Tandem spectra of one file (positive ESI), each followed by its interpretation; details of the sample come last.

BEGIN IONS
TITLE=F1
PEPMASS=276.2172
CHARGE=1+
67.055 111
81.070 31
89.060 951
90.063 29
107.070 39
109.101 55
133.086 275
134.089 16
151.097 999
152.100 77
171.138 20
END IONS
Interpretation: Tentative composition C14H30NO4+. Estimated probability 0.83. Retention time: 239 s.
Peaks: 67.055: C5H7+; 109.101: C8H13+; 151.097: C6H15O4+

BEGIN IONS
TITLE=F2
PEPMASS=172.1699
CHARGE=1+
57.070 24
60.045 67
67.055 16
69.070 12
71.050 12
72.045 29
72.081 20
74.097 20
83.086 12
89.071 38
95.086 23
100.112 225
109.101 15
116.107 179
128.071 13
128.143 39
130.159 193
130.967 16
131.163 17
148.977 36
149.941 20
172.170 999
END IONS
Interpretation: Ion C10H22NO+, likely [M+H]+ of C10H21NO; structure open. Estimated probability 0.91. Retention time: 243 s.
Peaks: 57.070: C4H9+; 60.045: C2H6NO+; 67.055: C5H7+; 69.070: C5H9+; 71.050: C4H7O+; 72.045: C3H6NO+; 72.081: C4H10N+; 74.097: C4H12N+ loss of C6H10O; 83.086: C6H11+ loss of C4H11NO; 95.086: C7H11+ loss of C3H11NO; 100.112: C6H14N+ loss of C4H8O; 109.101: C8H13+ loss of C2H9NO; 116.107: C6H14NO+ loss of C4H8; 128.143: C8H18N+ loss of C2H4O; 130.159: C8H20N+ loss of C2H2O; 172.170: C10H22NO+ precursor
Candidates for C10H21NO [M+H]+, with the chance of each: 0.18 N,N-Dibutylacetamide, CCCCN(CCCC)C(C)=O; 0.82 not listed

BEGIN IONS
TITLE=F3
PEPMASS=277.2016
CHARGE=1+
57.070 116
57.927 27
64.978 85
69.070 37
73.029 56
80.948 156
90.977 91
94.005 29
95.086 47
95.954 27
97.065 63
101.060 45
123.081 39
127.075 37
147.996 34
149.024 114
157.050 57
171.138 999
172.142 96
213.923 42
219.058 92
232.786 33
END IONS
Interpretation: Ion C14H29O5+, likely [M+H]+ of C14H28O5; structure open. Class: Fatty Acyls. Estimated probability 0.96. Retention time: 250 s.
Peaks: 57.070: C4H9+; 73.029: C3H5O2+; 95.086: C7H11+; 97.065: C6H9O+; 101.060: C5H9O2+; 171.138: C10H19O2+
Candidates for C14H28O5 [M+H]+, with the chance of each: 0.58 2-[2-(2-hydroxyethoxy)ethoxy]ethyl octanoate, CCCCCCCC(=O)OCCOCCOCCO; 0.42 not listed

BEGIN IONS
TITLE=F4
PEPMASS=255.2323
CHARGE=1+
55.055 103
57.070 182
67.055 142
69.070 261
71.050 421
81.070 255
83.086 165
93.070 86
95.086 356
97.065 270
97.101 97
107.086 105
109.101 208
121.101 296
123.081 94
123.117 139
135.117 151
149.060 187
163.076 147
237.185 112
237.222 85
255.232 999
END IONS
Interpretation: Ion formula C16H31O2+; adduct and structure open. Estimated probability 1.00. Retention time: 255 s.
Peaks: 55.055: C4H7+; 57.070: C4H9+; 67.055: C5H7+; 69.070: C5H9+; 71.050: C4H7O+; 81.070: C6H9+; 83.086: C6H11+; 93.070: C7H9+; 95.086: C7H11+; 97.065: C6H9O+; 97.101: C7H13+; 107.086: C8H11+; 109.101: C8H13+; 121.101: C9H13+; 123.081: C8H11O+; 123.117: C9H15+; 135.117: C10H15+; 237.222: C16H29O+ loss of H2O; 255.232: C16H31O2+ precursor

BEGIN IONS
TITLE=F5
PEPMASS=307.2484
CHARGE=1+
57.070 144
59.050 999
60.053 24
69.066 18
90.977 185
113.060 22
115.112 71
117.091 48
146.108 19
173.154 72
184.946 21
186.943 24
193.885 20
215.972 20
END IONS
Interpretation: Ion C16H35O5+, likely [M+H]+ of C16H34O5; structure open. Class: Organooxygen compounds. Estimated probability 0.98. Retention time: 261 s.
Peaks: 57.070: C4H9+; 59.050: C3H7O+; 115.112: C7H15O+; 117.091: C6H13O2+; 173.154: C10H21O2+
Candidates for C16H34O5 [M+H]+, with the chance of each: 0.30 CCCCOCC(C)OCC(C)OCC(C)OCC(C)O; 0.24 3-[3-[3-(3-butoxypropoxy)propoxy]propoxy]propan-1-ol, CCCCOCCCOCCCOCCCOCCCO; 0.05 2-[2-[2-(2-butoxypropoxy)propoxy]propoxy]propan-1-ol, CCCCOC(C)COC(C)COC(C)COC(C)CO; 0.41 not listed

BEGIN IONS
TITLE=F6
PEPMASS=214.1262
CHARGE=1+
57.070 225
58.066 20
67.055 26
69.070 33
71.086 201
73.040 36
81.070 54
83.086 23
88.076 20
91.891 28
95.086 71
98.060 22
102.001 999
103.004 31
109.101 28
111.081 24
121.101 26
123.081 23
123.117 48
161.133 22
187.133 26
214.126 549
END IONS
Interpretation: Ion formula C11H20NOS+; adduct and structure open. Estimated probability 1.00. Retention time: 268 s.
Peaks: 57.070: C4H9+; 71.086: C5H11+; 81.070: C6H9+; 95.086: C7H11+; 102.001: C3H4NOS+; 123.117: C9H15+ loss of C2H5NOS; 214.126: C11H20NOS+ precursor

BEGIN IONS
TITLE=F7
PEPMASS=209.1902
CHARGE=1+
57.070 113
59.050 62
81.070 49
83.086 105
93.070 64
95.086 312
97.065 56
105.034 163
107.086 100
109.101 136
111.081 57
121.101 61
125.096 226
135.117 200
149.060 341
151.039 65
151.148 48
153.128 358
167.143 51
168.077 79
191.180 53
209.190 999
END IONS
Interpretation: Ion formula C14H25O+; adduct and structure open. Estimated probability 1.00. Retention time: 279 s.
Peaks: 57.070: C4H9+; 59.050: C3H7O+; 81.070: C6H9+; 83.086: C6H11+; 93.070: C7H9+; 95.086: C7H11+; 97.065: C6H9O+; 107.086: C8H11+; 109.101: C8H13+; 111.081: C7H11O+ loss of C7H14; 121.101: C9H13+ loss of C5H12O; 125.096: C8H13O+ loss of C6H12; 135.117: C10H15+ loss of C4H10O; 151.148: C11H19+ loss of C3H6O; 153.128: C10H17O+ loss of C4H8; 167.143: C11H19O+ loss of C3H6; 191.180: C14H23+ loss of H2O; 209.190: C14H25O+ precursor
Candidates for C14H26O2 [M+H-H2O]+, with the chance of each: 0.30 2,4,7,9-Tetramethyl-5-decyne-4,7-diol, CC(C)CC(C)(O)C#CC(C)(O)CC(C)C; 0.70 not listed

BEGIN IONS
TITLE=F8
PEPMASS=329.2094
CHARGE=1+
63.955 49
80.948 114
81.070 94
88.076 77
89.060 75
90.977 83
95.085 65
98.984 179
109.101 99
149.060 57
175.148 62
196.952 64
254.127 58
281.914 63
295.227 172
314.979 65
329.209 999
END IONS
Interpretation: Ion formula C19H30NaO3+; adduct and structure open. This ion alone may not settle the call. Estimated probability 0.98. Retention time: 303 s.
Peaks: 81.070: C6H9+; 95.085: C7H11+; 109.101: C8H13+; 149.060: C9H9O2+; 175.148: C13H19+; 329.209: C19H30NaO3+ precursor

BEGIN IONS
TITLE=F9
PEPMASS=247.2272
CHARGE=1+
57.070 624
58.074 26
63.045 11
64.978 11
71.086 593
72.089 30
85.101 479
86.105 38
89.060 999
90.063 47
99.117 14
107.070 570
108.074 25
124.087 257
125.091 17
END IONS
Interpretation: Ion formula C14H31O3+; adduct and structure open. Class: Organooxygen compounds. Estimated probability 1.00. Retention time: 314 s.
Peaks: 57.070: C4H9+; 71.086: C5H11+; 85.101: C6H13+; 107.070: C4H11O3+

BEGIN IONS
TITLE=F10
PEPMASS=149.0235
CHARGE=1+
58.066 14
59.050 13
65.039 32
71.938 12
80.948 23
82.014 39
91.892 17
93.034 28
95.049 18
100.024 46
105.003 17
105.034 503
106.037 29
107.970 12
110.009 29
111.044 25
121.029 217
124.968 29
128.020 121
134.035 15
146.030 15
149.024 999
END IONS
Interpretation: Ion formula C8H5O3+; adduct and structure open. Estimated probability 0.96. Retention time: 339 s.
Peaks: 65.039: C5H5+ loss of C3O3; 93.034: C6H5O+ loss of C2O2; 105.034: C7H5O+ loss of CO2; 121.029: C7H5O2+ loss of CO; 149.024: C8H5O3+ precursor

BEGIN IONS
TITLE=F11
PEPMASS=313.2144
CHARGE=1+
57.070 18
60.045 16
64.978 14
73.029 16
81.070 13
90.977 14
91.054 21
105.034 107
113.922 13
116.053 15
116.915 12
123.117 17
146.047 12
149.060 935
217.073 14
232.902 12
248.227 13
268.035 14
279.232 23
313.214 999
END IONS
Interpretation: Ion formula C19H30NaO2+; adduct and structure open. This ion alone may not settle the call. Estimated probability 0.96. Retention time: 347 s.
Peaks: 105.034: C7H5O+; 149.060: C9H9O2+; 313.214: C19H30NaO2+ precursor

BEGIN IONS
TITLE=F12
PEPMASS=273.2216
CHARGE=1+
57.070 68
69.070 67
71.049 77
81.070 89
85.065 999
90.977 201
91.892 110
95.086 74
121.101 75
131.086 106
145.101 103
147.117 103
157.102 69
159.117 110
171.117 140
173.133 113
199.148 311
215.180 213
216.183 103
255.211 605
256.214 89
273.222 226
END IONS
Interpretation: Ion formula C19H29O+; adduct and structure open. Estimated probability 1.00. Retention time: 348 s.
Peaks: 57.070: C4H9+; 69.070: C5H9+; 71.049: C4H7O+; 81.070: C6H9+; 85.065: C5H9O+; 95.086: C7H11+; 121.101: C9H13+; 131.086: C10H11+; 145.101: C11H13+; 147.117: C11H15+; 157.102: C12H13+; 159.117: C12H15+; 171.117: C13H15+; 173.133: C13H17+; 199.148: C15H19+ loss of C4H10O; 215.180: C16H23+ loss of C3H6O; 255.211: C19H27+ loss of H2O; 273.222: C19H29O+ precursor

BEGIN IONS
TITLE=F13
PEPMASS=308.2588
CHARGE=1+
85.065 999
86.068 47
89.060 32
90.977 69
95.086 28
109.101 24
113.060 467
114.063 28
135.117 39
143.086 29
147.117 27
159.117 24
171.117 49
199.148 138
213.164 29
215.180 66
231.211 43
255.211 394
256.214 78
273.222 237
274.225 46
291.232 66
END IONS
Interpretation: Ion C19H34NO2+, likely [M+NH4]+ of C19H30O2; structure open. Estimated probability 0.95. Retention time: 350 s.
Peaks: 85.065: C5H9O+; 113.060: C6H9O2+; 215.180: C16H23+ loss of C3H11NO2; 231.211: C17H27+ loss of C2H7NO2; 255.211: C19H27+ loss of 2 H2O + NH3; 273.222: C19H29O+ loss of H2O + NH3; 291.232: C19H31O2+ loss of NH3
Candidates for C19H30O2 [M+NH4]+, with the chance of each: 0.11 Androsterone, CC12CCC3C(CCC4CC(O)CCC43C)C1CCC2=O; 0.11 3-Hydroxyandrostan-16-one, CC12CCC3C(CCC4CC(O)CCC43C)C1CC(=O)C2; 0.78 not listed

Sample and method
Mass spectrometer: Q Exactive
Sample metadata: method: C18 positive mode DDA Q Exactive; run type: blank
Data set: Maternal Infant Mouse Antibiotics
MassIVE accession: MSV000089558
